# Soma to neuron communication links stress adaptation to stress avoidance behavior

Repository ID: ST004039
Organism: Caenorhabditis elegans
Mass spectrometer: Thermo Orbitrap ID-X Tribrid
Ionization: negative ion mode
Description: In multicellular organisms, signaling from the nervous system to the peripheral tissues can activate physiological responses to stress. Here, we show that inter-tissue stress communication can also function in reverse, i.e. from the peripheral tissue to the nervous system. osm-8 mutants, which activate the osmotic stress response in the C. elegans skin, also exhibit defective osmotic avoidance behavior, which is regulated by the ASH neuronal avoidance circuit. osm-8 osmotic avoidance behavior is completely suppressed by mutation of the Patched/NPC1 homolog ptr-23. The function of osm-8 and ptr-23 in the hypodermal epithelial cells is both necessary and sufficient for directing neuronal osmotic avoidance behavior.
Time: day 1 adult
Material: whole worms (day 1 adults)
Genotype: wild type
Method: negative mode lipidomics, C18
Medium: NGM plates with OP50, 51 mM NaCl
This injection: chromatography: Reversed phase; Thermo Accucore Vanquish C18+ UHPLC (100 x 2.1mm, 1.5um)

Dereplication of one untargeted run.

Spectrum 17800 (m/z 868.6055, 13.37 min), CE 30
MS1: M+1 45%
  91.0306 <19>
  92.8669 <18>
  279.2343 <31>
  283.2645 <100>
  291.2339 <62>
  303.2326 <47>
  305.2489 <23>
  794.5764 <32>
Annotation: Likely formula C46H84NO8P ([M+CH3COO]-, ion C48H87NO10P-). Likely class: Glycerophospholipids. (p = 0.94).
Fragment ions: 305.2489: C20H33O2-; 303.2326: C20H31O2-; 283.2645: C18H35O2-

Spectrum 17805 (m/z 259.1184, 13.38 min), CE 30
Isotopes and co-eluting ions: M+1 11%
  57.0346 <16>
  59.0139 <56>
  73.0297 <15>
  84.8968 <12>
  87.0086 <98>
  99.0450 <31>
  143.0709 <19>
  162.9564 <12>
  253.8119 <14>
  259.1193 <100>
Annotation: Ion formula C12H19O6-; adduct and structure open. (p = 1.00).
Fragment ions: 259.1193: precursor; 143.0709: C7H11O3-; 99.0450: C5H7O2-; 87.0086: C3H3O3-; 73.0297: C3H5O2-; 59.0139: C2H3O2-; 57.0346: C3H5O-

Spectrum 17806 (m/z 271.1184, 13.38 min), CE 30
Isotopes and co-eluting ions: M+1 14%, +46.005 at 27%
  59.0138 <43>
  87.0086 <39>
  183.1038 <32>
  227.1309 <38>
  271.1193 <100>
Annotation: Ion formula C13H19O6-; adduct and structure open. (p = 0.99).
Fragment ions: 271.1193: precursor; 87.0086: C3H3O3-; 59.0138: C2H3O2-

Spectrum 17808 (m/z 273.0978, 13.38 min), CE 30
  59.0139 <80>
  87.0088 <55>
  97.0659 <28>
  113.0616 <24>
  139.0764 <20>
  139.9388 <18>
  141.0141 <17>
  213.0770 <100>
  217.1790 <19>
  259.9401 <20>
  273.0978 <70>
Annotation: Ion formula C12H17O7-; adduct and structure open. (p = 0.99).
Fragment ions: 273.0978: precursor; 213.0770: C10H13O5-; 139.0764: C8H11O2-; 113.0616: C6H9O2-; 97.0659: C6H9O-; 87.0088: C3H3O3-; 59.0139: C2H3O2-

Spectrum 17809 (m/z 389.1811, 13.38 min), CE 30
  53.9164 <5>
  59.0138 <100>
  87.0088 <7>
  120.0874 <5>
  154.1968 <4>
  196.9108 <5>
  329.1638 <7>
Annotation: Ion formula C18H29O9-; adduct and structure open. (p = 0.98).
Fragment ions: 87.0088: C3H3O3-; 59.0138: C2H3O2-

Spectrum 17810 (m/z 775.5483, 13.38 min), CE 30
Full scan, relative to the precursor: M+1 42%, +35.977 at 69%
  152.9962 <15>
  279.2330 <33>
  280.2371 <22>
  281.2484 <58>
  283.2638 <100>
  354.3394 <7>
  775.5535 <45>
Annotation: Lipid: PG 18:0_18:1 (C42H81O10P, [M-H]-). Chain lengths come from the fragments; sn-positions and double-bond positions are open.
Fragment ions: 775.5535: precursor; 283.2638: C18H35O2-; 281.2484: C18H33O2-; 279.2330: C18H31O2-; 152.9962: C3H6O5P-

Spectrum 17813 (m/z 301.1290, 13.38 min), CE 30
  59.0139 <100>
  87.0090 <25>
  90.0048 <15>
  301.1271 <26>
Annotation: Ion formula C14H21O7-; adduct and structure open. (p = 0.90).
Fragment ions: 301.1271: precursor; 87.0090: C3H3O3-; 59.0139: C2H3O2-

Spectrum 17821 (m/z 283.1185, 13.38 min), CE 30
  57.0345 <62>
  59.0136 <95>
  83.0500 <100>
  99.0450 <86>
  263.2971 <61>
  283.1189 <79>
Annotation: Ion formula C14H19O6-; adduct and structure open. (p = 0.91).
Fragment ions: 283.1189: precursor; 99.0450: C5H7O2-; 83.0500: C5H7O-; 59.0136: C2H3O2-; 57.0345: C3H5O-

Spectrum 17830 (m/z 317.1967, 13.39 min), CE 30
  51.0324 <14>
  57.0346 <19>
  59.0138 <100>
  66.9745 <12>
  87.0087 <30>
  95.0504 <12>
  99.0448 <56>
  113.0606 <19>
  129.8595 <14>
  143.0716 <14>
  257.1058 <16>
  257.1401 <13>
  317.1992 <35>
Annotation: Ion formula C16H29O6-; adduct and structure open. (p = 0.98).
Fragment ions: 317.1992: precursor; 257.1401: C13H21O5-; 143.0716: C7H11O3-; 113.0606: C6H9O2-; 99.0448: C5H7O2-; 95.0504: C6H7O-; 87.0087: C3H3O3-; 59.0138: C2H3O2-; 57.0346: C3H5O-

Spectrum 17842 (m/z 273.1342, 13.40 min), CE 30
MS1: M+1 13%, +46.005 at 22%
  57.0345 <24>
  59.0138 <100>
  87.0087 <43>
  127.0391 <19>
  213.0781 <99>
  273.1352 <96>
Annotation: Ion formula C13H21O6-; adduct and structure open. (p = 1.00).
Fragment ions: 273.1352: precursor; 127.0391: C6H7O3-; 87.0087: C3H3O3-; 59.0138: C2H3O2-; 57.0345: C3H5O-

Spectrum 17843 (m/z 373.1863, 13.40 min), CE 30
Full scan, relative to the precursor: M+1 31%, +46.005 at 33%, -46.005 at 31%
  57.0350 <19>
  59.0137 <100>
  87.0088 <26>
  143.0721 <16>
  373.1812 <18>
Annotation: Ion formula C18H29O8-; adduct and structure open. (p = 0.97).
Fragment ions: 143.0721: C7H11O3-; 87.0088: C3H3O3-; 59.0137: C2H3O2-; 57.0350: C3H5O-

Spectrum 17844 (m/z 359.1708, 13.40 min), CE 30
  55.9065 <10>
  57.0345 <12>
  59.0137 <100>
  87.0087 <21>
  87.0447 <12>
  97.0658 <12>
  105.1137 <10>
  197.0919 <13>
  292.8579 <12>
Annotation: Ion formula C17H27O8-; adduct and structure open. (p = 0.99).
Fragment ions: 97.0658: C6H9O-; 87.0447: C4H7O2-; 87.0087: C3H3O3-; 59.0137: C2H3O2-; 57.0345: C3H5O-

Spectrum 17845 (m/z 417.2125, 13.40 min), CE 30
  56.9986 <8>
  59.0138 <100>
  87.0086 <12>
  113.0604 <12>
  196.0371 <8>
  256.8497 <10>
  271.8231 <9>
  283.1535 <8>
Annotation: Ion formula C20H33O9-; adduct and structure open. (p = 0.97).
Fragment ions: 113.0604: C6H9O2-; 87.0086: C3H3O3-; 59.0138: C2H3O2-; 56.9986: C2HO2-

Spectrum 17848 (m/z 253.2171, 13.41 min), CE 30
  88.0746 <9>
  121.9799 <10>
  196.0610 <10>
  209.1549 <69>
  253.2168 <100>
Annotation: Ion formula C16H29O2-; adduct and structure open. May be an in-source fragment. (p = 0.96).
Fragment ions: 253.2168: precursor; 209.1549: C13H21O2-

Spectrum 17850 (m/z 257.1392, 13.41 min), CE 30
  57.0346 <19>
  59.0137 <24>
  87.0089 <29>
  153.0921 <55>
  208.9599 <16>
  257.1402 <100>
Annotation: Ion formula C13H21O5-; adduct and structure open. (p = 0.97).
Fragment ions: 257.1402: precursor; 153.0921: C9H13O2-; 87.0089: C3H3O3-; 59.0137: C2H3O2-; 57.0346: C3H5O-

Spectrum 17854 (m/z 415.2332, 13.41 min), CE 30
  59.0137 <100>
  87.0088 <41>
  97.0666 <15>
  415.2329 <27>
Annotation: Ion formula C21H35O8-; adduct and structure open. (p = 0.98).
Fragment ions: 415.2329: precursor; 97.0666: C6H9O-; 87.0088: C3H3O3-; 59.0137: C2H3O2-

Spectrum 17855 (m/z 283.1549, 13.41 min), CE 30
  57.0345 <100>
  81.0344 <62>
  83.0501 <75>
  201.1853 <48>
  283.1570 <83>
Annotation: Ion formula C15H23O5-; adduct and structure open. (p = 0.96).
Fragment ions: 283.1570: precursor; 83.0501: C5H7O-; 81.0344: C5H5O-; 57.0345: C3H5O-

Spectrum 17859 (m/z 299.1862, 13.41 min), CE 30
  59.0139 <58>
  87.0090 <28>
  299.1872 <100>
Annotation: Ion formula C16H27O5-; adduct and structure open. (p = 0.98).
Fragment ions: 299.1872: precursor; 87.0090: C3H3O3-; 59.0139: C2H3O2-

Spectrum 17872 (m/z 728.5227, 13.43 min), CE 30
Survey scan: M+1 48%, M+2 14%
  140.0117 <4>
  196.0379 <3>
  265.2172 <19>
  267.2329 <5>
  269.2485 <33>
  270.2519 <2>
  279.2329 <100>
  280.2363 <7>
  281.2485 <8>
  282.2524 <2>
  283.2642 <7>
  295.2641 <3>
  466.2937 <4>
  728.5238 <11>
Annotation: [M-H]- of PE 17:0_18:2, C40H76NO8P (rule-based lipid annotation).
Fragment ions: 728.5238: precursor; 466.2937: C22H45NO7P-; 283.2642: C18H35O2-; 281.2485: C18H33O2-; 279.2329: C18H31O2-; 269.2485: C17H33O2-; 267.2329: C17H31O2-; 265.2172: C17H29O2-; 140.0117: C2H7NO4P-

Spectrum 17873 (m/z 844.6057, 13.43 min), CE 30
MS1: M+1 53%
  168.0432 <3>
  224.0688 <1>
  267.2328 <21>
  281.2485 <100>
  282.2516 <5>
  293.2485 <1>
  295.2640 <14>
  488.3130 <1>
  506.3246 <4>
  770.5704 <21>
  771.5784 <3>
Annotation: Fragments are those of a phosphatidylcholine. Mass fits PC 18:1_18:1, C44H84NO8P, as [M+CH3COO]-.
Fragment ions: 770.5704: C43H81NO8P-; 506.3246: C25H49NO7P-; 295.2640: C19H35O2-; 281.2485: C18H33O2-; 267.2328: C17H31O2-

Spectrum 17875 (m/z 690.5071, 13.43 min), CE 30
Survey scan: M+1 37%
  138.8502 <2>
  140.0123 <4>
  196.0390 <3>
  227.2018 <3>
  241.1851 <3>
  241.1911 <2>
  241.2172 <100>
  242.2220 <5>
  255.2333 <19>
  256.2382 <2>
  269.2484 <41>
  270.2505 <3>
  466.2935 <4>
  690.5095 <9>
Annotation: [M-H]- of PE 32:0, C37H74NO8P (rule-based lipid annotation).
Fragment ions: 690.5095: precursor; 269.2484: C17H33O2-; 255.2333: C16H31O2-; 241.2172: C15H29O2-; 140.0123: C2H7NO4P-

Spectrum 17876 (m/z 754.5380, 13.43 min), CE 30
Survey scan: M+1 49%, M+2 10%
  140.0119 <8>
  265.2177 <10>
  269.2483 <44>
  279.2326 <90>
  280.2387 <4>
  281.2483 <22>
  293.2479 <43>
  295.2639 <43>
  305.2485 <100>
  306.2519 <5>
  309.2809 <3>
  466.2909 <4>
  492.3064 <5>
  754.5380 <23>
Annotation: [M-H]- of PE 37:3, C42H78NO8P (rule-based lipid annotation).
Fragment ions: 754.5380: precursor; 305.2485: C20H33O2-; 295.2639: C19H35O2-; 293.2479: C19H33O2-; 281.2483: C18H33O2-; 279.2326: C18H31O2-; 269.2483: C17H33O2-; 265.2177: C17H29O2-; 140.0119: C2H7NO4P-

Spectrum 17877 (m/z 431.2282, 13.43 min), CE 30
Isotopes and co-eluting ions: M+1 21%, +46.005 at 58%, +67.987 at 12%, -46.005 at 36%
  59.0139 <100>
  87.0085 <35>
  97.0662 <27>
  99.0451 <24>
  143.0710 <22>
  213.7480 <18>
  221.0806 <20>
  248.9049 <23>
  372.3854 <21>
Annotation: Best ion formula, uncertain: C21H35O9-. (p = 0.85).
Fragment ions: 143.0710: C7H11O3-; 99.0451: C5H7O2-; 97.0662: C6H9O-; 87.0085: C3H3O3-; 59.0139: C2H3O2-

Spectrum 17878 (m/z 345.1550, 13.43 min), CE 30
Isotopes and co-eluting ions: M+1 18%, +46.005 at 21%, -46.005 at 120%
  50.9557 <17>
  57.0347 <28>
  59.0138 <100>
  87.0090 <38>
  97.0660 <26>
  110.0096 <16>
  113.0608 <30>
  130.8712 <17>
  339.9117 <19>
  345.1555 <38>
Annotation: Ion formula C16H25O8-; adduct and structure open. (p = 0.97).
Fragment ions: 345.1555: precursor; 113.0608: C6H9O2-; 97.0660: C6H9O-; 87.0090: C3H3O3-; 59.0138: C2H3O2-; 57.0347: C3H5O-

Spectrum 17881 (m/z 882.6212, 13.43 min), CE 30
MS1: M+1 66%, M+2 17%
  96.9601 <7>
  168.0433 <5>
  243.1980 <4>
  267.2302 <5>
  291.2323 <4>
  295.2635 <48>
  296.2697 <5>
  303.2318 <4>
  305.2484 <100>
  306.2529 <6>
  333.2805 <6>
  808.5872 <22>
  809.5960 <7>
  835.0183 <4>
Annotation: Lipid: PC 19:1_20:3 (C47H86NO8P, [M+CH3COO]-).
Fragment ions: 808.5872: C46H83NO8P-; 333.2805: C22H37O2-; 305.2484: C20H33O2-; 295.2635: C19H35O2-; 168.0433: C4H11NO4P-

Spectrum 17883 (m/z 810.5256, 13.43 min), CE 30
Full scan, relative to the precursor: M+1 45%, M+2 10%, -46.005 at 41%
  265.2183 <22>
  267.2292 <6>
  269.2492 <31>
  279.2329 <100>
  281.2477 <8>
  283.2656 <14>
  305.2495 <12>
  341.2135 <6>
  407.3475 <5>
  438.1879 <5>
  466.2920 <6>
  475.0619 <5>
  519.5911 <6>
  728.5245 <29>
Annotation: Unknown.

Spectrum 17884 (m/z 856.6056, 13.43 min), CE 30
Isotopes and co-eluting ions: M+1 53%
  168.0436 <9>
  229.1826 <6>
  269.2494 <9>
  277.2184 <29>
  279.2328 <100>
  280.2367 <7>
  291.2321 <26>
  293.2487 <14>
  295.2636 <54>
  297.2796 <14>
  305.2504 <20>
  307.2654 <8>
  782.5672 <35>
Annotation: Lipid: PC 18:2_19:1 (C45H84NO8P, [M+CH3COO]-).
Fragment ions: 297.2796: C19H37O2-; 295.2636: C19H35O2-; 293.2487: C19H33O2-; 291.2321: C19H31O2-; 279.2328: C18H31O2-; 269.2494: C17H33O2-; 168.0436: C4H11NO4P-

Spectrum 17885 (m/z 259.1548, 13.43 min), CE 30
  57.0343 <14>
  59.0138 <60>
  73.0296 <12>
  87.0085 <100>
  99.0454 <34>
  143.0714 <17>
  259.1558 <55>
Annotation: Ion formula C13H23O5-; adduct and structure open. (p = 1.00).
Fragment ions: 259.1558: precursor; 143.0714: C7H11O3-; 99.0454: C5H7O2-; 87.0085: C3H3O3-; 73.0296: C3H5O2-; 59.0138: C2H3O2-; 57.0343: C3H5O-

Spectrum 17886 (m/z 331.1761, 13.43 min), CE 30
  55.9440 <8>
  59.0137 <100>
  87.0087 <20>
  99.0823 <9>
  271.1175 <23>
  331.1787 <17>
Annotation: Ion formula C16H27O7-; adduct and structure open. (p = 0.98).
Fragment ions: 331.1787: precursor; 99.0823: C6H11O-; 87.0087: C3H3O3-; 59.0137: C2H3O2-

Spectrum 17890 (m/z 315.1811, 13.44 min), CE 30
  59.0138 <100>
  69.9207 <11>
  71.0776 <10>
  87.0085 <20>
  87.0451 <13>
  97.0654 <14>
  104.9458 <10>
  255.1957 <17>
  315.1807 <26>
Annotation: Ion formula C16H27O6-; adduct and structure open. (p = 0.99).
Fragment ions: 315.1807: precursor; 97.0654: C6H9O-; 87.0451: C4H7O2-; 87.0085: C3H3O3-; 59.0138: C2H3O2-

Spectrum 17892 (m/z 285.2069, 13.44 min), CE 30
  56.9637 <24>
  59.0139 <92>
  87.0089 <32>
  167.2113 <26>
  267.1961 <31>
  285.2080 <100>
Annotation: Ion formula C16H29O4-; adduct and structure open. (p = 0.99).
Fragment ions: 285.2080: precursor; 267.1961: C16H27O3-; 87.0089: C3H3O3-; 59.0139: C2H3O2-

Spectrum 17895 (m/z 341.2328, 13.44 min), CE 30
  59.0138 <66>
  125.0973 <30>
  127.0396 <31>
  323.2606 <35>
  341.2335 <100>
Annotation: Ion formula C19H33O5-; adduct and structure open. (p = 0.94).
Fragment ions: 341.2335: precursor; 127.0396: C6H7O3-; 125.0973: C8H13O-; 59.0138: C2H3O2-

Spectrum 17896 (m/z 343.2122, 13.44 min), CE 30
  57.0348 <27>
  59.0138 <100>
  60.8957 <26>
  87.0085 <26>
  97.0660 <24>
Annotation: Ion formula C18H31O6-; adduct and structure open. (p = 0.94).
Fragment ions: 97.0660: C6H9O-; 87.0085: C3H3O3-; 59.0138: C2H3O2-; 57.0348: C3H5O-
